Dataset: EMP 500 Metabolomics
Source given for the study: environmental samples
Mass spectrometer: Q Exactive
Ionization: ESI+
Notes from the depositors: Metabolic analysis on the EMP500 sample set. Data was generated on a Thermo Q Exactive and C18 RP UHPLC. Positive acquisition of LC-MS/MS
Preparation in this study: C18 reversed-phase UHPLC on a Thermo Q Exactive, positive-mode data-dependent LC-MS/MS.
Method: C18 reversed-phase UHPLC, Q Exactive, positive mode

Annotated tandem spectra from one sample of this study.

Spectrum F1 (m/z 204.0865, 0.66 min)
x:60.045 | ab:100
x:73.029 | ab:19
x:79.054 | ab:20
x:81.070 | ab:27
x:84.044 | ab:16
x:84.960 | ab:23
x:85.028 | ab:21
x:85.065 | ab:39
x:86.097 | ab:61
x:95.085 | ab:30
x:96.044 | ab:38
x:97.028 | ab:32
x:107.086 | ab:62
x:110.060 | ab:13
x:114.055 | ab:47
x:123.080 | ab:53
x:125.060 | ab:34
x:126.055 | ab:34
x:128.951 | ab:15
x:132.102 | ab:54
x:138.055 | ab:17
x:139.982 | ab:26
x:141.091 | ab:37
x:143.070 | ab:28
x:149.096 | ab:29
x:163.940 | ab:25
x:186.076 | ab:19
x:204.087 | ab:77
Ion formula C8H14NO5+; adduct and structure open. (p = 0.99).
Peak formulas, by exact mass: 60.045 = C2H6NO+ loss of C6H8O4 | 73.029 = C3H5O2+ loss of C5H9NO3 | 79.054 = C6H7+ loss of C2H7NO5 | 81.070 = C6H9+ loss of C2H5NO5 | 84.044 = C4H6NO+ loss of C4H8O4 | 85.028 = C4H5O2+ loss of C4H9NO3 | 85.065 = C5H9O+ loss of C3H5NO4 | 86.097 = C5H12N+ loss of C3H2O5 | 95.085 = C7H11+ loss of CH3NO5 | 96.044 = C5H6NO+ loss of C3H8O4 | 97.028 = C5H5O2+ loss of C3H9NO3 | 110.060 = C6H8NO+ loss of C2H6O4 | 114.055 = C5H8NO2+ loss of C3H6O3 | 125.060 = C7H9O2+ loss of CH5NO3 | 126.055 = C6H8NO2+ loss of C2H6O3 | 132.102 = C6H14NO2+ loss of C2O3 | 138.055 = C7H8NO2+ loss of CH6O3 | 143.070 = C7H11O3+ loss of CH3NO2 | 186.076 = C8H12NO4+ loss of H2O | 204.087 = precursor

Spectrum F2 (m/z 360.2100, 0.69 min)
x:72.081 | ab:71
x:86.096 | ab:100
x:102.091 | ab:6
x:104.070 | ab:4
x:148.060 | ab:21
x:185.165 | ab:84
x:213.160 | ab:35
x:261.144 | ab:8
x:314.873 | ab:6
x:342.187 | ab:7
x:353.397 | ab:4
Ion C16H30N3O6+, likely [M+H]+ of C16H29N3O6; structure open. Likely class: Polypeptides. (p = 0.96).
Peak formulas, by exact mass: 72.081 = C4H10N+ | 86.096 = C5H12N+ | 102.091 = C5H12NO+ | 104.070 = C4H10NO2+ | 148.060 = C5H10NO4+ | 185.165 = C10H21N2O+ loss of C6H9NO5 | 213.160 = C11H21N2O2+ loss of C5H9NO4 | 261.144 = C11H21N2O5+ loss of C5H9NO
Ranked candidates for C16H29N3O6 [M+H]+: Ile-Val-Glu, CCC(C)C(N)C(=O)NC(C(=O)NC(CCC(=O)O)C(=O)O)C(C)C 0.48 | Leu-Val-Glu, CC(C)CC(N)C(=O)NC(C(=O)NC(CCC(=O)O)C(=O)O)C(C)C 0.06 | Val-Ile-Glu, CCC(C)C(NC(=O)C(N)C(C)C)C(=O)NC(CCC(=O)O)C(=O)O 0.04 | none of these 0.42

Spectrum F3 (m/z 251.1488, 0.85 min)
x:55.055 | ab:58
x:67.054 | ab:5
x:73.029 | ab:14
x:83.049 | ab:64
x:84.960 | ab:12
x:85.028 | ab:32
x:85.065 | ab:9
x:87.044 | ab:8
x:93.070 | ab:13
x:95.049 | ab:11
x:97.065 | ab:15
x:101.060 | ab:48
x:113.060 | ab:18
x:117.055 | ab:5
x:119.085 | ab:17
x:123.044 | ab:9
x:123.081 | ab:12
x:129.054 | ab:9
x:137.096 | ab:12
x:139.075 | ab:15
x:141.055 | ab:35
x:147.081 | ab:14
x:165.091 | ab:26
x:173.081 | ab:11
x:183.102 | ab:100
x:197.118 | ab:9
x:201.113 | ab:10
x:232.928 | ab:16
Ion C11H23O6+, likely [M+H]+ of C11H22O6; structure open. (p = 0.98).
Peak formulas, by exact mass: 55.055 = C4H7+ loss of C7H16O6 | 67.054 = C5H7+ loss of C6H16O6 | 73.029 = C3H5O2+ loss of C8H18O4 | 83.049 = C5H7O+ loss of C6H16O5 | 85.028 = C4H5O2+ loss of C7H18O4 | 85.065 = C5H9O+ loss of C6H14O5 | 87.044 = C4H7O2+ loss of C7H16O4 | 93.070 = C7H9+ loss of C4H14O6 | 95.049 = C6H7O+ loss of C5H16O5 | 97.065 = C6H9O+ loss of C5H14O5 | 101.060 = C5H9O2+ loss of C6H14O4 | 113.060 = C6H9O2+ loss of C5H14O4 | 117.055 = C5H9O3+ loss of C6H14O3 | 119.085 = C9H11+ loss of C2H12O6 | 123.044 = C7H7O2+ loss of C4H16O4 | 123.081 = C8H11O+ loss of C3H12O5 | 129.054 = C6H9O3+ loss of C5H14O3 | 137.096 = C9H13O+ loss of C2H10O5 | 139.075 = C8H11O2+ loss of C3H12O4 | 147.081 = C10H11O+ loss of CH12O5 | 165.091 = C10H13O2+ loss of CH10O4 | 173.081 = C8H13O4+ loss of C3H10O2 | 183.102 = C10H15O3+ loss of CH8O3 | 197.118 = C11H17O3+ loss of 3 H2O | 201.113 = C10H17O4+ loss of CH6O2

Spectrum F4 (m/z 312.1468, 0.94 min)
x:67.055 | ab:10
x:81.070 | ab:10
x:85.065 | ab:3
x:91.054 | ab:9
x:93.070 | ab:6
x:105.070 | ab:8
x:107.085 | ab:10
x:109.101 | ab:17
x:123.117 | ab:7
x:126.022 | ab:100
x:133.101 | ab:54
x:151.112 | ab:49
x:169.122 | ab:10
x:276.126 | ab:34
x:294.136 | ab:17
Ion C12H26NO6S+, likely [M+H]+ of C12H25NO6S; structure open. Likely class: Fatty Acyls. (p = 0.99).
Peak formulas, by exact mass: 67.055 = C5H7+ | 81.070 = C6H9+ | 91.054 = C7H7+ | 93.070 = C7H9+ | 105.070 = C8H9+ | 107.085 = C8H11+ | 109.101 = C8H13+ | 123.117 = C9H15+ loss of C3H11NO6S | 126.022 = C2H8NO3S+ loss of C10H18O3 | 133.101 = C10H13+ loss of C2H13NO6S | 151.112 = C10H15O+ loss of C2H11NO5S | 169.122 = C10H17O2+ loss of C2H9NO4S | 276.126 = C12H22NO4S+ loss of 2 H2O | 294.136 = C12H24NO5S+ loss of H2O

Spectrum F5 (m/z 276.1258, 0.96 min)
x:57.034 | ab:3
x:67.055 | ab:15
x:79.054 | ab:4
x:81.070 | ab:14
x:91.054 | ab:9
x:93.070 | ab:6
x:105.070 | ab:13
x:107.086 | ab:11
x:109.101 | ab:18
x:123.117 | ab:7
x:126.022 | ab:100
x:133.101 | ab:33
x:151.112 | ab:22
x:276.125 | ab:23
Ion formula C12H22NO4S+; adduct and structure open. Likely class: Fatty Acyls. (p = 0.99).
Peak formulas, by exact mass: 67.055 = C5H7+ | 79.054 = C6H7+ loss of C6H15NO4S | 81.070 = C6H9+ loss of C6H13NO4S | 91.054 = C7H7+ loss of C5H15NO4S | 93.070 = C7H9+ loss of C5H13NO4S | 105.070 = C8H9+ loss of C4H13NO4S | 107.086 = C8H11+ loss of C4H11NO4S | 109.101 = C8H13+ loss of C4H9NO4S | 123.117 = C9H15+ loss of C3H7NO4S | 126.022 = C2H8NO3S+ loss of C10H14O | 133.101 = C10H13+ loss of C2H9NO4S | 151.112 = C10H15O+ loss of C2H7NO3S | 276.125 = precursor

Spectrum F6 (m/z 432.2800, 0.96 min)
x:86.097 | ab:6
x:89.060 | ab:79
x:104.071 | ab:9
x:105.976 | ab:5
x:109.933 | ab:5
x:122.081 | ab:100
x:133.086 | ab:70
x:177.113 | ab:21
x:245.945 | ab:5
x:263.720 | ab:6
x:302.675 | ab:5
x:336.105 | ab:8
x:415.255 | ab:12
Ion formula C18H42NO10+; adduct and structure open. This ion alone may not settle the call. (p = 0.95).
Peak formulas, by exact mass: 89.060 = C4H9O2+ | 133.086 = C6H13O3+ | 177.113 = C8H17O4+ | 415.255 = C18H39O10+ loss of NH3

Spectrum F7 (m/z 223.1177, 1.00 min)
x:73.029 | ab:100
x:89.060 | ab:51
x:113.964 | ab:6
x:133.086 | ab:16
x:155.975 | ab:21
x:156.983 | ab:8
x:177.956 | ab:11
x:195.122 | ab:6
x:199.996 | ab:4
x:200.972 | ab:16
Ion C9H19O6+, likely [M+H]+ of C9H18O6; structure open. Likely class: Carboxylic acids and derivatives. (p = 0.93).
Peak formulas, by exact mass: 73.029 = C3H5O2+ loss of C6H14O4 | 89.060 = C4H9O2+ loss of C5H10O4 | 133.086 = C6H13O3+ loss of C3H6O3 | 195.122 = C8H19O5+ loss of CO
Ranked candidates for C9H18O6 [M+H]+: 2-[2-[2-(2-hydroxyethoxy)ethoxy]ethoxy]ethyl formate, O=COCCOCCOCCOCCO 0.63 | none of these 0.37

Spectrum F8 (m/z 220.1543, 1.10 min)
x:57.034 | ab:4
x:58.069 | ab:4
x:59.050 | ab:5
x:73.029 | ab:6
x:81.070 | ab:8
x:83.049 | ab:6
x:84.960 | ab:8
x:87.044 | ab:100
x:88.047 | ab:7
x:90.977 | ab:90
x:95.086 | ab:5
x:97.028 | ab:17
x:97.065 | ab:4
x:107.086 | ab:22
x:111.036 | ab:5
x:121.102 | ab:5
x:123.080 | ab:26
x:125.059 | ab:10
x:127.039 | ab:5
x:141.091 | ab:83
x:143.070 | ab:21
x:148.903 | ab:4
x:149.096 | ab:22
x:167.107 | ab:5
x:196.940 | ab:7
Ion C10H22NO4+, likely [M+NH4]+ of C10H18O4; structure open. (p = 0.96).
Peak formulas, by exact mass: 57.034 = C3H5O+ loss of C7H17NO3 | 59.050 = C3H7O+ loss of C7H15NO3 | 73.029 = C3H5O2+ loss of C7H17NO2 | 81.070 = C6H9+ loss of C4H13NO4 | 83.049 = C5H7O+ loss of C5H15NO3 | 87.044 = C4H7O2+ loss of C6H15NO2 | 95.086 = C7H11+ loss of C3H11NO4 | 97.028 = C5H5O2+ loss of C5H17NO2 | 97.065 = C6H9O+ loss of C4H13NO3 | 107.086 = C8H11+ loss of C2H11NO4 | 121.102 = C9H13+ loss of CH9NO4 | 123.080 = C8H11O+ loss of C2H11NO3 | 125.059 = C7H9O2+ loss of C3H13NO2 | 141.091 = C8H13O2+ loss of C2H9NO2 | 143.070 = C7H11O3+ loss of C3H11NO | 149.096 = C10H13O+ loss of H9NO3 | 167.107 = C10H15O2+ loss of 2 H2O + NH3

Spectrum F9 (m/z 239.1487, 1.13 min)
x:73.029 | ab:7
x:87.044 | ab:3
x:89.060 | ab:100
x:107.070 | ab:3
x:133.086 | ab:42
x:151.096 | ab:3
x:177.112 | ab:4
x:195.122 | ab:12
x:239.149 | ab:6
Ion formula C10H23O6+; adduct and structure open. Likely class: Organooxygen compounds. (p = 1.00).
Peak formulas, by exact mass: 73.029 = C3H5O2+ loss of C7H18O4 | 89.060 = C4H9O2+ loss of C6H14O4 | 133.086 = C6H13O3+ loss of C4H10O3 | 195.122 = C8H19O5+ loss of C2H4O | 239.149 = precursor

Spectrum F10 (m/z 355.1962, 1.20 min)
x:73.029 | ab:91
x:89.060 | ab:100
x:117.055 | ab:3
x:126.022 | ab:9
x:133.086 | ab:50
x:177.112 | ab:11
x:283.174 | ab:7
Ion C15H31O9+, likely [M+H]+ of C15H30O9; structure open. Likely class: Carboxylic acids and derivatives. (p = 0.98).
Peak formulas, by exact mass: 73.029 = C3H5O2+ | 89.060 = C4H9O2+ | 133.086 = C6H13O3+ | 177.112 = C8H17O4+ loss of C7H14O5 | 283.174 = C12H27O7+ loss of C3H4O2
Ranked candidates for C15H30O9 [M+H]+: O=COCCOCCOCCOCCOCCOCCOCCO (in silico) 0.22 | none of these 0.78

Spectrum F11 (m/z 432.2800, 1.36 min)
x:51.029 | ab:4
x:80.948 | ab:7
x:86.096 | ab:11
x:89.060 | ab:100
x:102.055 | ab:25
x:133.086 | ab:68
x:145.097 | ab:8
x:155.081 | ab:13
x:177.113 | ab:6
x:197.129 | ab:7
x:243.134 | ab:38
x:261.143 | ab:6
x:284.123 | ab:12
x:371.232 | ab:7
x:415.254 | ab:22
Ion formula C18H42NO10+; adduct and structure open. Likely class: Organooxygen compounds. (p = 1.00).
Peak formulas, by exact mass: 89.060 = C4H9O2+ | 133.086 = C6H13O3+ | 415.254 = C18H39O10+ loss of NH3

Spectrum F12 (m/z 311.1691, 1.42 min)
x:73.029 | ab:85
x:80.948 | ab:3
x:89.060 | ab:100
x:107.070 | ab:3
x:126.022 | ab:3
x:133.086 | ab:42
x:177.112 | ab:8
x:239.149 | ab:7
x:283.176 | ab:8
Ion C13H27O8+, likely [M+H]+ of C13H26O8; structure open. Likely class: Carboxylic acids and derivatives. (p = 0.98).
Peak formulas, by exact mass: 73.029 = C3H5O2+ | 89.060 = C4H9O2+ | 133.086 = C6H13O3+ loss of C7H14O5 | 177.112 = C8H17O4+ loss of C5H10O4 | 239.149 = C10H23O6+ loss of C3H4O2 | 283.176 = C12H27O7+ loss of CO
Ranked candidates for C13H26O8 [M+H]+: O=COCCOCCOCCOCCOCCOCCO 0.58 | O=C(O)CCOCCOCCOCCOCCOCCO 0.03 | none of these 0.39

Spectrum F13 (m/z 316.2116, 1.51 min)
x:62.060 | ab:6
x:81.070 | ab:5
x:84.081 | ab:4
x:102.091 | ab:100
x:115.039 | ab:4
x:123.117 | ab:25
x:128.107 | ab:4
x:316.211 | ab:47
Ion C16H30NO5+, likely [M+H]+ of C16H29NO5; structure open. Likely class: Fatty Acyls. (p = 0.91).
Peak formulas, by exact mass: 62.060 = C2H8NO+ | 81.070 = C6H9+ | 84.081 = C5H10N+ | 102.091 = C5H12NO+ | 115.039 = C5H7O3+ | 123.117 = C9H15+ loss of C7H15NO5 | 316.211 = precursor
Ranked candidates for C16H29NO5 [M+H]+: COC(=O)CCC(=O)OCCN1C(C)(C)CC(O)CC1(C)C 0.11 | CC1(C)CC(OC(=O)CCCC(=O)O)CC(C)(C)N1CCO (in silico) 0.03 | COC(=O)CCC(=O)OC1CC(C)(C)N(CCO)C(C)(C)C1 (in silico) 0.03 | none of these 0.83

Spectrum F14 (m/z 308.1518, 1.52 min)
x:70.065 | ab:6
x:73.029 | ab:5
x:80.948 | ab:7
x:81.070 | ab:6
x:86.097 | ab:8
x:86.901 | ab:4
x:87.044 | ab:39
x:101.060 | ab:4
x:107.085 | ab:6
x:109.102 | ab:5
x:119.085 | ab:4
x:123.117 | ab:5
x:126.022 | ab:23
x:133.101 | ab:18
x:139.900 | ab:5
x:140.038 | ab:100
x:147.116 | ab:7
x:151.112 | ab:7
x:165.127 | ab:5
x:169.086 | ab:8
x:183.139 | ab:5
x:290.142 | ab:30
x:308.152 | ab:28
Tentative composition C13H26NO5S+. (p = 0.81).
Peak formulas, by exact mass: 70.065 = C4H8N+ | 73.029 = C3H5O2+ | 81.070 = C6H9+ | 86.097 = C5H12N+ | 87.044 = C4H7O2+ | 101.060 = C5H9O2+ | 107.085 = C8H11+ | 109.102 = C8H13+ loss of C5H13NO5S | 123.117 = C9H15+ loss of C4H11NO5S | 126.022 = C2H8NO3S+ loss of C11H18O2 | 133.101 = C10H13+ loss of C3H13NO5S | 140.038 = C3H10NO3S+ loss of C10H16O2 | 147.116 = C11H15+ loss of C2H11NO5S | 151.112 = C10H15O+ loss of C3H11NO4S | 165.127 = C11H17O+ loss of C2H9NO4S | 169.086 = C9H13O3+ loss of C4H13NO2S | 290.142 = C13H24NO4S+ loss of H2O | 308.152 = precursor

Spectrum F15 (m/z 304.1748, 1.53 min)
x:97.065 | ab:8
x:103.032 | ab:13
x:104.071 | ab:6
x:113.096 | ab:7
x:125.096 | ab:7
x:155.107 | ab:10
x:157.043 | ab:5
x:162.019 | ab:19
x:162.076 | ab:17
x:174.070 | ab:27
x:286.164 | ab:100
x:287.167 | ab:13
Tentative composition C14H26NO6+. (p = 0.65).
Peak formulas, by exact mass: 97.065 = C6H9O+ | 104.071 = C4H10NO2+ | 113.096 = C7H13O+ loss of C7H13NO5 | 125.096 = C8H13O+ loss of C6H13NO5 | 155.107 = C9H15O2+ loss of C5H11NO4 | 162.076 = C6H12NO4+ loss of C8H14O2 | 286.164 = C14H24NO5+ loss of H2O

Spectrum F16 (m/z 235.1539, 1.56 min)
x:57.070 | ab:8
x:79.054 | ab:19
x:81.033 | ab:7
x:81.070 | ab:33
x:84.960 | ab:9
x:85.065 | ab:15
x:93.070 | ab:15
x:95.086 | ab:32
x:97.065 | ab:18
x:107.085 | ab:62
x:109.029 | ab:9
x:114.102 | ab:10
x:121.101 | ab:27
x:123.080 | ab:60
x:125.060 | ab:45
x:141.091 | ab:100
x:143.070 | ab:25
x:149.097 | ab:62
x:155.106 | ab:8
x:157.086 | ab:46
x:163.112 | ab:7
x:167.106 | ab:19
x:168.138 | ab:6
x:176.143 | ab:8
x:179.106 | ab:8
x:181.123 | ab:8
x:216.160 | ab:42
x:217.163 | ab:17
Ion C11H23O5+, likely [M+H]+ of C11H22O5; structure open. (p = 1.00).
Peak formulas, by exact mass: 57.070 = C4H9+ loss of C7H14O5 | 79.054 = C6H7+ loss of C5H16O5 | 81.033 = C5H5O+ loss of C6H18O4 | 81.070 = C6H9+ loss of C5H14O5 | 85.065 = C5H9O+ loss of C6H14O4 | 93.070 = C7H9+ loss of C4H14O5 | 95.086 = C7H11+ loss of C4H12O5 | 97.065 = C6H9O+ loss of C5H14O4 | 107.085 = C8H11+ loss of C3H12O5 | 109.029 = C6H5O2+ loss of C5H18O3 | 121.101 = C9H13+ loss of C2H10O5 | 123.080 = C8H11O+ loss of C3H12O4 | 125.060 = C7H9O2+ loss of C4H14O3 | 141.091 = C8H13O2+ loss of C3H10O3 | 149.097 = C10H13O+ loss of CH10O4 | 155.106 = C9H15O2+ loss of C2H8O3 | 157.086 = C8H13O3+ loss of C3H10O2 | 163.112 = C11H15O+ loss of H8O4 | 167.106 = C10H15O2+ loss of CH8O3 | 181.123 = C11H17O2+ loss of 3 H2O
Ranked candidates for C11H22O5 [M+H]+: Methyl 3,7,9-trihydroxydecanoate, COC(=O)CC(O)CCCC(O)CC(C)O 0.10 | none of these 0.90

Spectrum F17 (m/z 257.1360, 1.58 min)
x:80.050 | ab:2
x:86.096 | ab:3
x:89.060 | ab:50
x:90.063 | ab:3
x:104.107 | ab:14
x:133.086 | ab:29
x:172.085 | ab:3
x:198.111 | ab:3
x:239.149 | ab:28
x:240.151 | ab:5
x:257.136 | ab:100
Ion C11H22NaO5+, likely [M+Na]+ of C11H22O5; structure open. This ion alone may not settle the call. (p = 0.93).
Peak formulas, by exact mass: 89.060 = C4H9O2+ loss of C7H13NaO3 | 133.086 = C6H13O3+ loss of C5H9NaO2 | 257.136 = precursor

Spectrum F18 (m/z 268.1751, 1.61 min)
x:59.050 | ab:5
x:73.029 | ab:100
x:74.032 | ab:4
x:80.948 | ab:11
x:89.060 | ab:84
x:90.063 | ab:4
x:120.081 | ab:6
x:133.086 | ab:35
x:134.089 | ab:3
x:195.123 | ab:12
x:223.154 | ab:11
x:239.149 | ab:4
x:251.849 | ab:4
Ion C11H26NO6+, likely [M+NH4]+ of C11H22O6; structure open. (p = 0.98).
Peak formulas, by exact mass: 59.050 = C3H7O+ | 73.029 = C3H5O2+ loss of C8H21NO4 | 89.060 = C4H9O2+ loss of C7H17NO4 | 133.086 = C6H13O3+ loss of C5H13NO3 | 195.123 = C8H19O5+ loss of C3H7NO | 223.154 = C10H23O5+ loss of CH3NO | 239.149 = C10H23O6+ loss of CH3N
Ranked candidates for C11H22O6 [M+NH4]+: CCOCCOCCOCCOCCOC=O (in silico) 0.10 | 3-[2-[2-[2-(2-hydroxyethoxy)ethoxy]ethoxy]ethoxy]propanal, O=CCCOCCOCCOCCOCCO 0.09 | 2-[2-[2-[2-(oxiran-2-ylmethoxy)ethoxy]ethoxy]ethoxy]ethanol, OCCOCCOCCOCCOCC1CO1 0.04 | none of these 0.77

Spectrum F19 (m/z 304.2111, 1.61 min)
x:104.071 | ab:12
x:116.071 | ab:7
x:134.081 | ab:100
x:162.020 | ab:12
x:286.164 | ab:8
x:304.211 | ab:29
Ion formula C15H30NO5+; adduct and structure open. This ion alone may not settle the call. (p = 0.92).
Peak formulas, by exact mass: 104.071 = C4H10NO2+ | 116.071 = C5H10NO2+ loss of C10H20O3 | 134.081 = C5H12NO3+ loss of C10H18O2 | 304.211 = precursor

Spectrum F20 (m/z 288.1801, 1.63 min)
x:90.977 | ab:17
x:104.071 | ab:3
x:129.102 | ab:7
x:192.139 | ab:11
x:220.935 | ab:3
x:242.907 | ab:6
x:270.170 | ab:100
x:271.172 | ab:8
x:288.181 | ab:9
Ion formula C14H26NO5+; adduct and structure open. (p = 0.94).
Peak formulas, by exact mass: 192.139 = C12H18NO+ loss of C2H8O4 | 270.170 = C14H24NO4+ loss of H2O | 288.181 = precursor

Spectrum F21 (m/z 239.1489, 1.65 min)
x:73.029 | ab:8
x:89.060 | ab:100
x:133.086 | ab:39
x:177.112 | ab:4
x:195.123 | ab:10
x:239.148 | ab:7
Ion formula C10H23O6+; adduct and structure open. Likely class: Organooxygen compounds. May be an in-source fragment. (p = 1.00).
Peak formulas, by exact mass: 73.029 = C3H5O2+ loss of C7H18O4 | 89.060 = C4H9O2+ loss of C6H14O4 | 133.086 = C6H13O3+ loss of C4H10O3 | 177.112 = C8H17O4+ loss of C2H6O2 | 195.123 = C8H19O5+ loss of C2H4O | 239.148 = precursor

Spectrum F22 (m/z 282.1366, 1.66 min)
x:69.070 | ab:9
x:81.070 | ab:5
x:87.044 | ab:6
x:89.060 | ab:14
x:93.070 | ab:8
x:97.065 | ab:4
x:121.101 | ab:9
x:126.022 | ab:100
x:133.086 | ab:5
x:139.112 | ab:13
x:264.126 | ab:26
Ion C11H24NO5S+, likely [M+H]+ of C11H23NO5S; structure open. Likely class: Fatty Acyls. (p = 0.97).
Peak formulas, by exact mass: 69.070 = C5H9+ | 81.070 = C6H9+ | 87.044 = C4H7O2+ loss of C7H17NO3S | 89.060 = C4H9O2+ loss of C7H15NO3S | 93.070 = C7H9+ loss of C4H15NO5S | 121.101 = C9H13+ loss of C2H11NO5S | 126.022 = C2H8NO3S+ loss of C9H16O2 | 133.086 = C6H13O3+ loss of C5H11NO2S | 139.112 = C9H15O+ loss of C2H9NO4S | 264.126 = C11H22NO4S+ loss of H2O
Ranked candidates for C11H23NO5S [M+H]+: CCCCCCC(O)CC(=O)NCCS(=O)(=O)O (in silico) 0.09 | CCCCCC(O)CCC(=O)NCCS(=O)(=O)O (in silico) 0.03 | none of these 0.88
